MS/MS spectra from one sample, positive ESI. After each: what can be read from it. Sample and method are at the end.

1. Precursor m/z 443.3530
strong (>30%): 151.0782 165.0934 [C10H13O2+]
medium (5-30%): 81.0749 95.0891 109.1061 121.1035 123.0462 [C7H7O2+] 123.1222 135.1212 147.1216 166.0968 177.0927 [C11H13O2+] 191.1110 205.1252 [C13H17O2+]
Annotation?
The ion is C29H47O3+. Class: Prenol lipids. Retention 446 s.
Candidates for C29H48O4 [M+H-H2O]+, with the chance of each: 13'-carboxy-alpha-tocopherol, Cc1c(C)c2c(c(C)c1O)CCC(C)(CCCC(C)CCCC(C)CCCC(C)C(=O)O)O2 (0.21) | other (0.79)

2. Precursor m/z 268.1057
strong (>30%): 136.0650 [C7H8N2O+•] 137.0493 [C7H7NO2+•] 152.0597 [C7H8N2O2+•]
medium (5-30%): 84.0861 110.0764 120.0850 135.0335 137.1093 [C8H13N2+] 150.0571 [C8H8NO2+] 153.0433 156.0799 198.0177 221.1671 266.1864
Identity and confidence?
Likely formula C10H13N5O4 ([M+H]+, ion C10H14N5O4+). Retention 43 s.
Candidates for C10H13N5O4 [M+H]+, with the chance of each: 2'-Deoxyguanosine, N=c1nc(O)c2ncn(C3CC(O)C(CO)O3)c2[nH]1 (0.20) | Nc1nc(=O)c2ncn(C3OC(CO)CC3O)c2[nH]1 (0.06) | Oxetanocin G, N=c1nc(O)c2ncn(C3OC(CO)C3CO)c2[nH]1 (0.04) | other (0.70)

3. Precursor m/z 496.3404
strong (>30%): 184.0760 [C5H15NO4P+]
medium (5-30%): 86.1007 104.1109 125.0032 185.0787 496.3392 [C24H51NO7P+ (precursor)]
weak (<5%): 313.2760 [C19H37O3+] 478.3307
Annotation?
[M+H]+ of LPC 16:0, C24H50NO7P; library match, given at the level the spectrum supports. (lysophosphatidylcholine). Retention 398 s.

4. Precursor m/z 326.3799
strong (>30%): 326.3800 [C22H48N+ (precursor)]
medium (5-30%): 186.2244 [C12H28N+]
weak (<5%): 95.0898 184.2082 [C12H26N+] 187.2262
Which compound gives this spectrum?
Didecyl-dimethylammonium, CCCCCCCCCC[N+](C)(C)CCCCCCCCCC or a close isomer (C22H48N, [M]+). Class: Organonitrogen compounds. Retention 442 s.
Candidates for C22H48N [M]+, with the chance of each: Didecyl-dimethylammonium, CCCCCCCCCC[N+](C)(C)CCCCCCCCCC (0.96) | other (0.04)

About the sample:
Species: Mus musculus
Mass spectrometer: impact
Infection phase: pre
Treatment: uninfected control
Latitude and longitude as deposited: 32.84 N, 117.26 W
Health: healthy
Material: feces
Time: day 0 post-infection
Extract: 50% methanol
Method: LC-MS C18 positive ESI, maXis Impact
